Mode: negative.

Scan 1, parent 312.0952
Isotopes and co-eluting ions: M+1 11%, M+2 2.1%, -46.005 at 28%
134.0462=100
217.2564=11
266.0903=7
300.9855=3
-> Ion formula C11H14N5O6-; adduct and structure open. It comes off at 196 s. Collision energy 40.
Assigned peaks: 134.0462 C5H4N5- (loss of C6H10O6)

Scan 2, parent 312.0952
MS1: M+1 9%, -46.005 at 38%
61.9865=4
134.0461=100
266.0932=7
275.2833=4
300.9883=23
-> Ion formula C11H14N5O6-; adduct and structure open. It comes off at 155 s. Collision energy 40.
Assigned peaks: 134.0461 C5H4N5- (loss of C6H10O6)

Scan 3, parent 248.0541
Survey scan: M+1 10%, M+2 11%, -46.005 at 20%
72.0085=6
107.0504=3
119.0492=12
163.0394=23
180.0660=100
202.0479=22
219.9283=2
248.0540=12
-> Ion formula C10H11NNaO5-; adduct and structure open. Class: Carboxylic acids and derivatives. Another ion of the same compound would help confirm this. It comes off at 164 s. Collision energy 40.
Assigned peaks: 248.0540 C10H11NNaO5- (precursor); 202.0479 C9H9NNaO3- (loss of CH2O2); 180.0660 C9H10NO3- (loss of CHNaO2); 163.0394 C9H7O3- (loss of CH4NNaO2); 119.0492 C8H7O- (loss of C2H4NNaO4); 72.0085 C2H2NO2- (loss of C8H9NaO3)

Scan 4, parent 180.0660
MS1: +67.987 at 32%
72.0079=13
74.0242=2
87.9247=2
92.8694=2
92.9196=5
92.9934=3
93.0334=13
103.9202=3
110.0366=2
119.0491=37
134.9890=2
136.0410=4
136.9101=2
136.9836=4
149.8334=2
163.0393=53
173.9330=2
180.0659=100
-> [M-H]-, C9H11NO3, NC(Cc1ccc(O)cc1)C(=O)O, Tyrosine [level 2]. It comes off at 155 s. Collision energy 40.
Assigned peaks: 180.0659 C9H10NO3- (precursor); 163.0393 C9H7O3- (loss of NH3); 119.0491 C8H7O- (loss of CH3NO2); 93.0334 C6H5O- (loss of C3H5NO2); 72.0079 C2H2NO2- (loss of C7H8O)

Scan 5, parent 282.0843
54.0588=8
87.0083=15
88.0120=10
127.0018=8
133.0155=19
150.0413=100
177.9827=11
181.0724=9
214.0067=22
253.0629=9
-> C10H12N5O5-; most likely C10H13N5O5 as [M-H]-. No structure assigned. It comes off at 127 s. Collision energy 40.
Assigned peaks: 181.0724 C7H9N4O2- (loss of C3H3NO3); 150.0413 C5H4N5O- (loss of C5H8O4); 87.0083 C3H3O3- (loss of C7H9N5O2)

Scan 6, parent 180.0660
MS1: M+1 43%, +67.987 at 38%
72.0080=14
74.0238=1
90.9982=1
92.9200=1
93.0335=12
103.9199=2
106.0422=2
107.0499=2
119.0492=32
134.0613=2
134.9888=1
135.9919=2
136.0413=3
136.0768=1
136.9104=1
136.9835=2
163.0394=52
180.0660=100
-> Putatively Tyrosine (C9H11NO3, [M-H]-): c1(O)ccc(CC(N)C(=O)O)cc1 The isomer 3-Hydroxyphenylalanine (NC(Cc1cccc(O)c1)C(=O)O) fits about as well. Co-elutes with scan 3, which gives this ion as a fragment: possibly formed in the source. It comes off at 166 s. Collision energy 40.
Assigned peaks: 180.0660 C9H10NO3- (precursor); 163.0394 C9H7O3- (loss of NH3); 136.0768 C8H10NO- (loss of CO2); 134.0613 C8H8NO- (loss of CH2O2); 119.0492 C8H7O- (loss of CH3NO2); 107.0499 C7H7O- (loss of C2H3NO2); 93.0335 C6H5O- (loss of C3H5NO2); 74.0238 C2H4NO2- (loss of C7H6O); 72.0080 C2H2NO2- (loss of C7H8O)

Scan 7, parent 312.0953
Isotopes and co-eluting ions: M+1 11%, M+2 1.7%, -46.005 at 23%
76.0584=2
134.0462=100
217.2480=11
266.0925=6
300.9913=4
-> Ion formula C11H14N5O6-; adduct and structure open. It comes off at 186 s. Collision energy 40.
Assigned peaks: 134.0462 C5H4N5- (loss of C6H10O6)

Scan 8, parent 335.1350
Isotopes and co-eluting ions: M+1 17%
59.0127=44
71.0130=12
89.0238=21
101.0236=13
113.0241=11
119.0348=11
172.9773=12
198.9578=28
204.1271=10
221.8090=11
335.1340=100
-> Ion formula C14H23O9-; adduct and structure open. It comes off at 159 s. Collision energy 40.
Assigned peaks: 335.1340 C14H23O9- (precursor); 119.0348 C4H7O4-; 113.0241 C5H5O3-; 101.0236 C4H5O3-; 89.0238 C3H5O3-; 71.0130 C3H3O2-; 59.0127 C2H3O2-

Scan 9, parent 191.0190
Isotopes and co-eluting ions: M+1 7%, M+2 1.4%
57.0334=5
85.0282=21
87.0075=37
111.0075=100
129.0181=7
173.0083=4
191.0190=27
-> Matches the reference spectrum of Citric acid. Formula C6H8O7, ion [M-H]-, structure O=C(O)CC(O)(CC(=O)O)C(=O)O. It comes off at 135 s. Collision energy 40.
Assigned peaks: 191.0190 C6H7O7- (precursor); 173.0083 C6H5O6- (loss of H2O); 129.0181 C5H5O4- (loss of CH2O3); 111.0075 C5H3O3- (loss of CH4O4); 87.0075 C3H3O3- (loss of C3H4O4); 85.0282 C4H5O2- (loss of C2H2O5); 57.0334 C3H5O- (loss of C3H2O6)

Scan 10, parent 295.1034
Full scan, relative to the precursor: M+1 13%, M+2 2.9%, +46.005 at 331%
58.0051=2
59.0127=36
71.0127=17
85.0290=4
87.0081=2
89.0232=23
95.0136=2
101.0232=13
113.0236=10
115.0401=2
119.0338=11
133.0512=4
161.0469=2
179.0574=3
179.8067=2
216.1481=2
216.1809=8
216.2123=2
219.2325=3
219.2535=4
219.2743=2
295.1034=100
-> C11H19O9-; most likely C11H20O9 as [M-H]-. No structure assigned. It comes off at 127 s. Collision energy 40.
Assigned peaks: 295.1034 C11H19O9- (precursor); 119.0338 C4H7O4- (loss of C7H12O5); 115.0401 C5H7O3- (loss of C6H12O6); 113.0236 C5H5O3- (loss of C6H14O6); 101.0232 C4H5O3- (loss of C7H14O6); 95.0136 C5H3O2-; 89.0232 C3H5O3-; 87.0081 C3H3O3-; 85.0290 C4H5O2-; 71.0127 C3H3O2-; 59.0127 C2H3O2-

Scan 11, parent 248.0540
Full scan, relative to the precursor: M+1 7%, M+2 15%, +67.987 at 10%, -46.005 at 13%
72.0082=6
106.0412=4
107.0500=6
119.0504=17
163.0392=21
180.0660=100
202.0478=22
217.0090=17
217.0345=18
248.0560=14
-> Ion formula C10H11NNaO5-; adduct and structure open. Another ion of the same compound would help confirm this. It comes off at 154 s. Collision energy 40.
Assigned peaks: 217.0345 C9H8NNaO4-•; 202.0478 C9H9NNaO3- (loss of CH2O2); 180.0660 C9H10NO3- (loss of CHNaO2); 163.0392 C9H7O3- (loss of CH4NNaO2); 119.0504 C8H7O- (loss of C2H4NNaO4); 107.0500 C7H7O- (loss of C3H4NNaO4); 72.0082 C2H2NO2- (loss of C8H9NaO3)

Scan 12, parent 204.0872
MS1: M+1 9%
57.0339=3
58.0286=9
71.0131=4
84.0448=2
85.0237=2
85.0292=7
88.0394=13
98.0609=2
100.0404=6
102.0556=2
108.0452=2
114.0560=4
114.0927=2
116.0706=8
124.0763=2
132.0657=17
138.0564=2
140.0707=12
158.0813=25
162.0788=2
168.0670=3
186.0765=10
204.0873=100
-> Tentative composition C8H14NO5-. It comes off at 138 s. Collision energy 40.
Assigned peaks: 204.0873 C8H14NO5- (precursor); 186.0765 C8H12NO4- (loss of H2O); 158.0813 C7H12NO3- (loss of CH2O2); 140.0707 C7H10NO2- (loss of CH2O2 + H2O); 132.0657 C5H10NO3- (loss of C3H4O2); 124.0763 C7H10NO- (loss of CH4O4); 116.0706 C5H10NO2- (loss of C3H4O3); 114.0927 C6H12NO- (loss of C2H2O4); 114.0560 C5H8NO2- (loss of C3H6O3); 108.0452 C6H6NO- (loss of C2H8O4); 102.0556 C4H8NO2- (loss of C4H6O3); 100.0404 C4H6NO2- (loss of C4H8O3); 98.0609 C5H8NO- (loss of C3H6O4); 88.0394 C3H6NO2- (loss of C5H8O3); 85.0292 C4H5O2- (loss of C4H9NO3); 84.0448 C4H6NO- (loss of C4H8O4); 71.0131 C3H3O2- (loss of C5H11NO3); 58.0286 C2H4NO- (loss of C6H10O4); 57.0339 C3H5O- (loss of C5H9NO4)

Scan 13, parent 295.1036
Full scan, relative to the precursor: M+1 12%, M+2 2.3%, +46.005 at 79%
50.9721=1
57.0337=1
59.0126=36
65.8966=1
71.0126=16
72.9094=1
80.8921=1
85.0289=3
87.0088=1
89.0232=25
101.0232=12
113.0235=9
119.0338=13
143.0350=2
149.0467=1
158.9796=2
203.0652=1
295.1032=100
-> C11H19O9-; most likely C11H20O9 as [M-H]-. No structure assigned. It comes off at 201 s. Collision energy 40.
Assigned peaks: 295.1032 C11H19O9- (precursor); 143.0350 C6H7O4- (loss of C5H12O5); 119.0338 C4H7O4- (loss of C7H12O5); 113.0235 C5H5O3- (loss of C6H14O6); 101.0232 C4H5O3- (loss of C7H14O6); 89.0232 C3H5O3-; 85.0289 C4H5O2-; 71.0126 C3H3O2-; 59.0126 C2H3O2-

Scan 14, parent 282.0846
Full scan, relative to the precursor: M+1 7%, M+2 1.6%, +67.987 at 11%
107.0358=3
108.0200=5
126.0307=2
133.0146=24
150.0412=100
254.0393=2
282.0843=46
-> [M-H]-, C10H13N5O5, N=c1nc(O)c2ncn(C3OC(CO)C(O)C3O)c2[nH]1, Guanosine [level 2]. It comes off at 201 s. Collision energy 40.
Assigned peaks: 282.0843 C10H12N5O5- (precursor); 150.0412 C5H4N5O- (loss of C5H8O4); 126.0307 C4H4N3O2- (loss of C6H8N2O3); 108.0200 C4H2N3O- (loss of C6H10N2O4); 107.0358 C4H3N4- (loss of C6H9NO5)

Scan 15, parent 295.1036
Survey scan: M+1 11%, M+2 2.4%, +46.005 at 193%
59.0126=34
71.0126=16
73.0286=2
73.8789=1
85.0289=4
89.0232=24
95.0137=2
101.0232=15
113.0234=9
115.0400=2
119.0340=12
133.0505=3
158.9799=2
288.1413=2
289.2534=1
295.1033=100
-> C11H19O9-; most likely C11H20O9 as [M-H]-. No structure assigned. It comes off at 148 s. Collision energy 40.
Assigned peaks: 295.1033 C11H19O9- (precursor); 133.0505 C5H9O4- (loss of C6H10O5); 119.0340 C4H7O4- (loss of C7H12O5); 115.0400 C5H7O3- (loss of C6H12O6); 113.0234 C5H5O3- (loss of C6H14O6); 101.0232 C4H5O3- (loss of C7H14O6); 95.0137 C5H3O2-; 89.0232 C3H5O3-; 85.0289 C4H5O2-; 73.0286 C3H5O2-; 71.0126 C3H3O2-; 59.0126 C2H3O2-

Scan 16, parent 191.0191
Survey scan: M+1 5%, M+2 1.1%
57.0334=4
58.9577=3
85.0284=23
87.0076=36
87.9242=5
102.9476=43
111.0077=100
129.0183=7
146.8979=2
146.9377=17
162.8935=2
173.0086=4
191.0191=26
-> [M-H]-, C6H8O7, O=C(O)CC(O)(CC(=O)O)C(=O)O, Citric acid [level 2]. It comes off at 155 s. Collision energy 40.
Assigned peaks: 191.0191 C6H7O7- (precursor); 173.0086 C6H5O6- (loss of H2O); 129.0183 C5H5O4- (loss of CH2O3); 111.0077 C5H3O3- (loss of CH4O4); 87.0076 C3H3O3- (loss of C3H4O4); 85.0284 C4H5O2- (loss of C2H2O5); 57.0334 C3H5O- (loss of C3H2O6)

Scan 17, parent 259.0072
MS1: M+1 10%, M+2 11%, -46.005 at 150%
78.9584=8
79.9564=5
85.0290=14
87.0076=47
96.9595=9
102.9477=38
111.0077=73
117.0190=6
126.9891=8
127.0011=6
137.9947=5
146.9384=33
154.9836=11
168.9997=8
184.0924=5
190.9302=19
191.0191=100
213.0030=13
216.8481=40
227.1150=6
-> Ion formula C7H8NaO9-; adduct and structure open. Another ion of the same compound would help confirm this. It comes off at 138 s. Collision energy 40.
Assigned peaks: 191.0191 C6H7O7- (loss of CHNaO2); 127.0011 C3H4NaO4- (loss of C4H4O5); 117.0190 C4H5O4- (loss of C3H3NaO5); 111.0077 C5H3O3- (loss of C2H5NaO6); 87.0076 C3H3O3- (loss of C4H5NaO6); 85.0290 C4H5O2- (loss of C3H3NaO7)

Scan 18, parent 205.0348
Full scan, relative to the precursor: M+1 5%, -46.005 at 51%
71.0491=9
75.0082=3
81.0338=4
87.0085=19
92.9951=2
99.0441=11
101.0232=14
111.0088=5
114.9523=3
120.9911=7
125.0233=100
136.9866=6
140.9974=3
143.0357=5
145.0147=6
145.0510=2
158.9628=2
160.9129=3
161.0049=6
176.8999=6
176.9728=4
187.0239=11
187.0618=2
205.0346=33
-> Ion formula C7H9O7-; adduct and structure open. Class: Carboxylic acids and derivatives. It comes off at 138 s. Collision energy 40.
Assigned peaks: 205.0346 C7H9O7- (precursor); 187.0239 C7H7O6- (loss of H2O); 125.0233 C6H5O3- (loss of CH4O4); 111.0088 C5H3O3- (loss of C2H6O4); 101.0232 C4H5O3- (loss of C3H4O4); 99.0441 C5H7O2- (loss of C2H2O5); 87.0085 C3H3O3- (loss of C4H6O4); 81.0338 C5H5O- (loss of C2H4O6); 71.0491 C4H7O- (loss of C3H2O6)

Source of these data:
Source: Triticum aestivum
Mass spectrometer: Thermo Q Exactive HF-X Orbitrap
Method: negative polarity, C18
Extract: 80% methanol
Material: grain
Strain: Zhoumai 22
This injection: cultivar: ZM22; sample source: wheat grains
Dataset: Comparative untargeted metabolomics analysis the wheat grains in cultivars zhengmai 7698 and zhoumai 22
